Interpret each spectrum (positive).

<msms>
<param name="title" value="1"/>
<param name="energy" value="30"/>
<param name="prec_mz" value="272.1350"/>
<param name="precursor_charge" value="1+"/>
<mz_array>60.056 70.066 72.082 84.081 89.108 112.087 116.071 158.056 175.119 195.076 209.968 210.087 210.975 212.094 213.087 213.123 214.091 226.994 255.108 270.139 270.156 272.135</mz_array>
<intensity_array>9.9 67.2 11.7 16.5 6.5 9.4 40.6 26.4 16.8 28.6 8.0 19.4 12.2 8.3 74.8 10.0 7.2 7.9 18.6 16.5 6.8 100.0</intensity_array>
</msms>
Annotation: Peaks explained: 213.087 C9H13N2O4+, 116.071 C5H10NO2+, 70.066 C4H8N+. Best ion formula, uncertain: C10H18N5O4+. Likely class: Carboxylic acids and derivatives. It comes off at 10.6 min.

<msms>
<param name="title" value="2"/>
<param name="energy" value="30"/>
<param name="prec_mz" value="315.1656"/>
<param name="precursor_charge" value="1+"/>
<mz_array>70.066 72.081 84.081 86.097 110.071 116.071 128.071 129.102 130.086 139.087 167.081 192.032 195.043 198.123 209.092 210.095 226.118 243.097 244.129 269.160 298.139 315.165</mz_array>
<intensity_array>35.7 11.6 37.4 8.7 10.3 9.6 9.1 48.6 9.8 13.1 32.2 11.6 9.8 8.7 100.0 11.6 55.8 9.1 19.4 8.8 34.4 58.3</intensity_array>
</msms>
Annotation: Peaks explained: 226.118 C10H16N3O3+, 209.092 C10H13N2O3+. Best ion formula, uncertain: C13H23N4O5+. It comes off at 10.6 min.

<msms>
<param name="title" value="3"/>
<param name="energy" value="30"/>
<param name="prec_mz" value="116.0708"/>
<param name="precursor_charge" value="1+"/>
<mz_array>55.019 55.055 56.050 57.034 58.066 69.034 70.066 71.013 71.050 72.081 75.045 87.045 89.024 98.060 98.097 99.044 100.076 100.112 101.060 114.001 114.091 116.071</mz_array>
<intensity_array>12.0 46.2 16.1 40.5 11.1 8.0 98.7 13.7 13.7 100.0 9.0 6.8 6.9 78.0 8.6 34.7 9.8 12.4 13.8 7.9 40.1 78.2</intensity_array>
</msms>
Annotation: The ion is C5H10NO2+. It comes off at 10.4 min.

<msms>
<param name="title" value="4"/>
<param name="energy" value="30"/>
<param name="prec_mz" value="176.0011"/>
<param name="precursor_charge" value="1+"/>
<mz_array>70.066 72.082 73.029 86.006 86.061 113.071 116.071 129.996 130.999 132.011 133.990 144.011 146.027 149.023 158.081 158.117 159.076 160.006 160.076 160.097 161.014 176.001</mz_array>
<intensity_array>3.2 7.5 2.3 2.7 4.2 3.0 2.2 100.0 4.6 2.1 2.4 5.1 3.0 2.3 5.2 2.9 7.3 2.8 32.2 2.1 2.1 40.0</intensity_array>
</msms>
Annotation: C5H6NO4S+; most likely C5H5NO4S as [M+H]+. No structure assigned. It comes off at 10.4 min.
Chance of each structure for C5H5NO4S [M+H]+: 4,5-dihydro-1,3-thiazole-2,4-dicarboxylic acid, O=C(O)C1=NC(C(=O)O)CS1, p=48%; other, p=52%

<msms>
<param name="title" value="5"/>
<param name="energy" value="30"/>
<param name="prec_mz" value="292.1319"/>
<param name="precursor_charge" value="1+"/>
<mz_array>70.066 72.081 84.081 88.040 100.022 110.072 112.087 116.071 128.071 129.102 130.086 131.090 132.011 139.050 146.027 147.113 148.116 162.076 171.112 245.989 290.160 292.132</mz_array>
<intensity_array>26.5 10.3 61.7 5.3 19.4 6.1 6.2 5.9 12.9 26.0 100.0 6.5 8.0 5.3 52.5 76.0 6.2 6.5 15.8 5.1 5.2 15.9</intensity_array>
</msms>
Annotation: Fragments: 147.113 C6H15N2O2+, 146.027 C5H8NO2S+, 130.086 C6H12NO2+, 129.102 C6H13N2O+, 84.081 C5H10N+, 70.066 C4H8N+. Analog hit: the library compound | NC(CCCCNC(=O)CCC(N)C(=O)O)C(=O)O | [M+H]+ | delta +15.9772 | +S -O. Likely C11H21N3O4S, observed as [M+H]+. The link is tentative. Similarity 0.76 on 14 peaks. It comes off at 10.6 min.

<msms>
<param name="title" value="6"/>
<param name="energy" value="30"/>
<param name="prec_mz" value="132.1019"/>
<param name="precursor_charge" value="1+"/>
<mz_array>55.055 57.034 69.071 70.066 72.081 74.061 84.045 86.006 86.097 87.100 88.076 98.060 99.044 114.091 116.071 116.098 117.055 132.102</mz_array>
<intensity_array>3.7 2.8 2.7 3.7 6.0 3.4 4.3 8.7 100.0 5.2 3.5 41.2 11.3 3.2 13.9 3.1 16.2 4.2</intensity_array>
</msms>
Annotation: Main product ions: 98.060 C5H8NO+, 86.097 C5H12N+. C6H14NO2+; most likely C6H13NO2 as [M+H]+. No structure assigned. Likely class: Carboxylic acids and derivatives. It comes off at 10.4 min.
Chance of each structure for C6H13NO2 [M+H]+: Leucine, CC(C)CC(N)C(=O)O, p=14%; Isoleucine, CCC(C)C(N)C(=O)O, p=10%; other, p=76%

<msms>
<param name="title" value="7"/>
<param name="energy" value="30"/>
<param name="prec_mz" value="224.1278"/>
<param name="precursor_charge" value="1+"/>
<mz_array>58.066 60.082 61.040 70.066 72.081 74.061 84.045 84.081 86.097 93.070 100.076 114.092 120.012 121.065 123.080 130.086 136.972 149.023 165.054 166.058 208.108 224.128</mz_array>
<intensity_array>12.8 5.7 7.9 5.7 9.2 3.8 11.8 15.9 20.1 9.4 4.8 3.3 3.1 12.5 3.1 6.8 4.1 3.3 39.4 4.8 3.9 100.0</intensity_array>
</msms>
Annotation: Peaks explained: 165.054 C9H9O3+, 86.097 C5H12N+. The ion is C12H18NO3+. It comes off at 10.4 min.

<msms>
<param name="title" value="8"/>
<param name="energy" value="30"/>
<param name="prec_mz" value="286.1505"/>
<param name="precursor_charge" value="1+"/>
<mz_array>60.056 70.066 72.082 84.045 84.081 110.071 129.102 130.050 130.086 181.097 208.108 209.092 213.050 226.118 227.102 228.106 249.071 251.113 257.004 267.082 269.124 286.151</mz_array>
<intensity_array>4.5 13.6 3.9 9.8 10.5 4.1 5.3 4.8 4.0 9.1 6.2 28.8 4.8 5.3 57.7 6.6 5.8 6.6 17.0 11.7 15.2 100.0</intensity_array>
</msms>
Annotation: Fragments: 269.124 C11H17N4O4+, 227.102 C10H15N2O4+, 209.092 C10H13N2O3+, 84.081 C5H10N+, 84.045 C4H6NO+, 70.066 C4H8N+. Best ion formula, uncertain: C11H20N5O4+. It comes off at 10.6 min.
Chance of each structure for C11H19N5O4 [M+H]+: cyclo(L-arginyl-glutamyl), N=C(N)NCCCC1NC(=O)C(CCC(=O)O)NC1=O, p=26%; NC(N)=NCCCC(NC(=O)C1CCC(=O)N1)C(=O)O, p=5%; other, p=69%

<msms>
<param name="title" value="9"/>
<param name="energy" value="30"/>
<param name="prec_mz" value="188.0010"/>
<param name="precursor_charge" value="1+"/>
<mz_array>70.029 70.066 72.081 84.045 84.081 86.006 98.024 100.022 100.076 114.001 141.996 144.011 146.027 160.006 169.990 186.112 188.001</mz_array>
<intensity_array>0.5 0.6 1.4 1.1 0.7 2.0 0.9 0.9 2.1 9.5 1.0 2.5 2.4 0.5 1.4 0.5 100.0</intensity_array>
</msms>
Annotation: Fragments: 169.990 C6H4NO3S+, 144.011 C5H6NO2S+, 141.996 C5H4NO2S+, 114.001 C4H4NOS+, 86.006 C3H4NS+, 84.045 C4H6NO+. Best ion formula, uncertain: C6H6NO4S+. It comes off at 10.3 min.

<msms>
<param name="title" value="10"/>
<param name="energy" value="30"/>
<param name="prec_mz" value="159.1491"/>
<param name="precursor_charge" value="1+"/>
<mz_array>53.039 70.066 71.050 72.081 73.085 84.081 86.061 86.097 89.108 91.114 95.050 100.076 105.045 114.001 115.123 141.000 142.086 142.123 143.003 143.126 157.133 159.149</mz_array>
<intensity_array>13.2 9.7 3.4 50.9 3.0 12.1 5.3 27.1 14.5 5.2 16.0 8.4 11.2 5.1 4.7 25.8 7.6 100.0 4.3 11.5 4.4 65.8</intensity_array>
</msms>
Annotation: Peaks explained: 142.123 C8H16NO+, 89.108 C4H13N2+, 86.097 C5H12N+, 72.081 C4H10N+. The ion is C8H19N2O+. It comes off at 10.6 min.

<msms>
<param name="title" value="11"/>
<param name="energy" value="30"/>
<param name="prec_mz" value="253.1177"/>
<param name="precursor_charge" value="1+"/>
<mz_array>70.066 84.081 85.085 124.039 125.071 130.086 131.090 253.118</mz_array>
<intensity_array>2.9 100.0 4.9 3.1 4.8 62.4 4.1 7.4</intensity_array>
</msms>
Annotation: Assigned ions: 130.086 C6H12NO2+, 125.071 C6H9N2O+, 84.081 C5H10N+. The ion is C12H17N2O4+. Likely class: Carboxylic acids and derivatives. It comes off at 10.4 min.
Chance of each structure for C12H16N2O4 [M+H]+: NC(CCCC[n+]1cccc(C(=O)[O-])c1)C(=O)O (in silico), p=17%; NC(CCCCNC1=CC(=O)C(=O)C=C1)C(=O)O (in silico), p=4%; other, p=79%

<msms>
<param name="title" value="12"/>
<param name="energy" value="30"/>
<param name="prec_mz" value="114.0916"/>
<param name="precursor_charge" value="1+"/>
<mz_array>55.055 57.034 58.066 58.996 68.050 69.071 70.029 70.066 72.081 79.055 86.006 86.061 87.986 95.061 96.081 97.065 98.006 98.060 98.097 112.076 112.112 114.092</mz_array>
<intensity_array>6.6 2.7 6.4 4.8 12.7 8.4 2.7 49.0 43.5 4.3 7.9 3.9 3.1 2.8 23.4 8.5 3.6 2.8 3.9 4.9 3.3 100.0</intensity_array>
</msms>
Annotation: Assigned ions: 72.081 C4H10N+, 70.066 C4H8N+. The ion is C6H12NO+. It comes off at 10.6 min.

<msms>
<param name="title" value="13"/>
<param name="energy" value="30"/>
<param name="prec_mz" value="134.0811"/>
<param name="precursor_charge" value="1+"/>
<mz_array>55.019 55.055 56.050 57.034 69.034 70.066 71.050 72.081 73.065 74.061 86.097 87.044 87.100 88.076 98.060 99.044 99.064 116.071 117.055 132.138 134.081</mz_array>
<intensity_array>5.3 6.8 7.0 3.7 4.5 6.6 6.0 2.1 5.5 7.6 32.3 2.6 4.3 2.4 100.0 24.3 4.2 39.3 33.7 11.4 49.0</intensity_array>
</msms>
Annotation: Main product ions: 117.055 C5H9O3+, 116.071 C5H10NO2+, 98.060 C5H8NO+. C5H12NO3+; most likely C5H11NO3 as [M+H]+. No structure assigned. Likely class: Carboxylic acids and derivatives. It comes off at 10.3 min.
Chance of each structure for C5H11NO3 [M+H]+: 5-amino-4-hydroxypentanoic acid, NCC(O)CCC(=O)O, p=9%; 4-amino-5-hydroxypentanoic acid, NC(CO)CCC(=O)O, p=5%; other, p=86%

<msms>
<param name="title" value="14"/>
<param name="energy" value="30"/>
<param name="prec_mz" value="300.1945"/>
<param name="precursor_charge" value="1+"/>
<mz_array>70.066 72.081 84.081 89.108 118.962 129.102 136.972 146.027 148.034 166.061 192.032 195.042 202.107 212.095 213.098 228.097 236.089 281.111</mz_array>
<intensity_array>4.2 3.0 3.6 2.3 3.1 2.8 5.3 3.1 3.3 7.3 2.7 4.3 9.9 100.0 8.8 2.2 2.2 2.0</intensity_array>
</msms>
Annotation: Unknown. It comes off at 10.4 min.

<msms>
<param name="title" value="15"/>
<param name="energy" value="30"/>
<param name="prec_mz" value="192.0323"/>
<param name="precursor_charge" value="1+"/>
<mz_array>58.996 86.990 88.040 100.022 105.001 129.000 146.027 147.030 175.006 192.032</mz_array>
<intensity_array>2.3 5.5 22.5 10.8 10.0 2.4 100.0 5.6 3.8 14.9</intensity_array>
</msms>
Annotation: Main product ions: 146.027 C5H8NO2S+, 88.040 C3H6NO2+. The ion is C6H10NO4S+. Likely class: Carboxylic acids and derivatives. It comes off at 10.3 min.

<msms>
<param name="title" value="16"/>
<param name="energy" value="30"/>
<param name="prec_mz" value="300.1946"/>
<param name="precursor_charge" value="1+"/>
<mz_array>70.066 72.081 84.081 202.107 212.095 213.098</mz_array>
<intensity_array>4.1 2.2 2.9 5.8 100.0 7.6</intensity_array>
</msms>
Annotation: Unknown. It comes off at 10.6 min.

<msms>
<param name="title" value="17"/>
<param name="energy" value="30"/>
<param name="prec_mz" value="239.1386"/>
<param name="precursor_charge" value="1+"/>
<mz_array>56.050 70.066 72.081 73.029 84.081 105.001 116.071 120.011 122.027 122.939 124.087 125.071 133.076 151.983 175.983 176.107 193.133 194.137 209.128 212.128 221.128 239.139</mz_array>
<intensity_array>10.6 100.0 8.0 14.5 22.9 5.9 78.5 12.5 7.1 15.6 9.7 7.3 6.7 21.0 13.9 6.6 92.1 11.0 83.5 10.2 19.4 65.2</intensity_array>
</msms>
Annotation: Main product ions: 209.128 C11H17N2O2+, 193.133 C11H17N2O+, 116.071 C5H10NO2+, 70.066 C4H8N+. The ion is C12H19N2O3+. Likely class: Carboxylic acids and derivatives. It comes off at 10.5 min.

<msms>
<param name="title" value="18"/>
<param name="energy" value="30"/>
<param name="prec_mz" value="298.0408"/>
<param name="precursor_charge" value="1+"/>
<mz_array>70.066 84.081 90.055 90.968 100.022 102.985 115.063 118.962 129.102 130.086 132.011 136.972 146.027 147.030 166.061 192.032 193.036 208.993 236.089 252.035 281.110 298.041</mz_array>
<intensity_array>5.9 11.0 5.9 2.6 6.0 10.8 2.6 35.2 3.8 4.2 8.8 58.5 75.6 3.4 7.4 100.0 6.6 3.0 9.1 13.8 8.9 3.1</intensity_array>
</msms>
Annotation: C9H16NO6S2+; most likely C9H15NO6S2 as [M+H]+. No structure assigned. Likely class: Carboxylic acids and derivatives. It comes off at 10.3 min.
Chance of each structure for C9H15NO6S2 [M+H]+: CC(NC(CSSCCC(=O)O)C(=O)O)C(=O)O (in silico), p=21%; other, p=79%

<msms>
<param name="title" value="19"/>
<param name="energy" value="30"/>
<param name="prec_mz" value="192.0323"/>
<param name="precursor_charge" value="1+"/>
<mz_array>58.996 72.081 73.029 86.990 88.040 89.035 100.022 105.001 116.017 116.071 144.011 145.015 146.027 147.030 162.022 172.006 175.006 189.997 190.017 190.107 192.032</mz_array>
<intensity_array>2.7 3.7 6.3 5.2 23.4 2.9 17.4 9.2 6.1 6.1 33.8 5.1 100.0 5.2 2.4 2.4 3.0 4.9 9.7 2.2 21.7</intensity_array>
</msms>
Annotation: Main product ions: 146.027 C5H8NO2S+, 144.011 C5H6NO2S+, 100.022 C4H6NS+, 88.040 C3H6NO2+. The ion is C6H10NO4S+. Likely class: Carboxylic acids and derivatives. It comes off at 10.5 min.

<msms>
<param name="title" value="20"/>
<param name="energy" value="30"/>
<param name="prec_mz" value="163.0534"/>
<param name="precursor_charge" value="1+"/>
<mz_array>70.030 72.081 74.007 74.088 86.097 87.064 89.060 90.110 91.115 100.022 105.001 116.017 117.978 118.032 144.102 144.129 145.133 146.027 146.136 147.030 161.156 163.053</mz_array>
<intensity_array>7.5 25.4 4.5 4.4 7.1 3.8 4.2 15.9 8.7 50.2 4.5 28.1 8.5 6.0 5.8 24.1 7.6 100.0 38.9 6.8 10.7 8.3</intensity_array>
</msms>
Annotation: Peaks explained: 146.027 C5H8NO2S+, 116.017 C4H6NOS+, 100.022 C4H6NS+. The ion is C5H11N2O2S+. Likely class: Carboxylic acids and derivatives. It comes off at 10.6 min.
Chance of each structure for C5H10N2O2S [M+H]+: 2-amino-3-(2-iminoethylsulfanyl)propanoic acid, N=CCSCC(N)C(=O)O, p=18%; NCC1NC(C(=O)O)CS1 (in silico), p=12%; other, p=70%

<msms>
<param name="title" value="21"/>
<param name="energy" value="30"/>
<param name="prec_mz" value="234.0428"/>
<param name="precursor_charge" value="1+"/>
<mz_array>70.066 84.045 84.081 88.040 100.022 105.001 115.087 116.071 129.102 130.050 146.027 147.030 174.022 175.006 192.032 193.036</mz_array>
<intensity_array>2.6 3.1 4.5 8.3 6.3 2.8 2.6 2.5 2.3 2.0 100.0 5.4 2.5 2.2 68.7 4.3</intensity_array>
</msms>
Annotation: Fragments: 192.032 C6H10NO4S+, 146.027 C5H8NO2S+, 88.040 C3H6NO2+. C8H12NO5S+; most likely C8H11NO5S as [M+H]+. No structure assigned. Likely class: Carboxylic acids and derivatives. It comes off at 10.4 min.
Chance of each structure for C8H11NO5S [M+H]+: 3-acetyl-2-methyl-1,3-thiazolidine-2,4-dicarboxylic acid, CC(=O)N1C(C(=O)O)CSC1(C)C(=O)O, p=20%; 2-acetamido-3-[(E)-2-carboxyethenyl]sulfanylpropanoic acid, CC(=O)NC(CSC=CC(=O)O)C(=O)O, p=3%; other, p=77%

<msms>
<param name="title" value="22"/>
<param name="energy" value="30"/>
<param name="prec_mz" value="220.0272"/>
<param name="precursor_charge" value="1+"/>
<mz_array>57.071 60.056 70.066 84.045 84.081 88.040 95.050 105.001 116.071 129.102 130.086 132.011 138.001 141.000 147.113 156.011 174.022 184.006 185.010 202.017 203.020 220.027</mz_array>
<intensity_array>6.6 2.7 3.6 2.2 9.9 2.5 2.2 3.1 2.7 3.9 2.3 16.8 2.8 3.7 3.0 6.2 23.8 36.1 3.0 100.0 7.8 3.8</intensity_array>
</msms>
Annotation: Fragment formulas: 202.017 C7H8NO4S+, 184.006 C7H6NO3S+. The ion is C7H10NO5S+. Likely class: Carboxylic acids and derivatives. It comes off at 10.3 min.
Chance of each structure for C7H9NO5S [M+H]+: O=C(O)CC1SCC(C(=O)O)NC1=O (in silico), p=9%; O=C(O)C=CC(=O)NC(CS)C(=O)O (in silico), p=4%; other, p=87%

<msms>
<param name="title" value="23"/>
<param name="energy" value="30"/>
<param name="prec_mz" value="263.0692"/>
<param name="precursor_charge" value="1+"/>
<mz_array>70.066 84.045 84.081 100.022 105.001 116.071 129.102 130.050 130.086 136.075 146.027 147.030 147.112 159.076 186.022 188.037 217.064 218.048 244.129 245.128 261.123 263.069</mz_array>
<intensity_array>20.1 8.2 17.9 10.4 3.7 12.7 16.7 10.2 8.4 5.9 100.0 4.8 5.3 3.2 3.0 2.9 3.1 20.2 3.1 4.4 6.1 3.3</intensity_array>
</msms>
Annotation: Main product ions: 218.048 C8H12NO4S+, 146.027 C5H8NO2S+, 129.102 C6H13N2O+, 116.071 C5H10NO2+, 84.081 C5H10N+, 70.066 C4H8N+. Best ion formula, uncertain: C9H15N2O5S+. Likely class: Carboxylic acids and derivatives. It comes off at 10.7 min.

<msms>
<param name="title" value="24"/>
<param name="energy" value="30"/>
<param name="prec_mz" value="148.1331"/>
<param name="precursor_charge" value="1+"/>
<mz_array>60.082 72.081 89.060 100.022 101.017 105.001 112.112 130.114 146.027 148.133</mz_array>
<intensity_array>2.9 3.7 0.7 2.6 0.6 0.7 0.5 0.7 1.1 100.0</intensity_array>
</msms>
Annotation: Fragment formulas: 112.112 C7H14N+, 72.081 C4H10N+, 60.082 C3H10N+. The ion is C7H18NO2+. It comes off at 10.3 min.

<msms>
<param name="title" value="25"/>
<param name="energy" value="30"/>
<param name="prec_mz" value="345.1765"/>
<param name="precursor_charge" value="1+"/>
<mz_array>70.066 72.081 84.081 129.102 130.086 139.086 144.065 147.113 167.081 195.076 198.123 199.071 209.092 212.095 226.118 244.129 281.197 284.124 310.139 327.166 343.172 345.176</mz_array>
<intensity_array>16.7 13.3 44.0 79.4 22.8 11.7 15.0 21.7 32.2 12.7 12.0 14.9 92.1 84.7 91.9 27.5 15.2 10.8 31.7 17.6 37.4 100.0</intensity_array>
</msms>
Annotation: Fragments: 310.139 C14H20N3O5+, 226.118 C10H16N3O3+, 209.092 C10H13N2O3+, 167.081 C8H11N2O2+, 129.102 C6H13N2O+, 84.081 C5H10N+. The ion is C14H25N4O6+. It comes off at 10.4 min.

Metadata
Sample origin: Mus musculus gut microbiota
Instrument: Thermo Q Exactive Orbitrap
Method: HILIC positive mode
Dose: 4 g/L
Time: 24 h
Treatment: 13C-cellulose
Material: culture medium of fecal microbiota
Sample metadata: chromatography: HILIC; SeQuant ZIC-HILIC (150 x 2.1mm, 5um)
Project: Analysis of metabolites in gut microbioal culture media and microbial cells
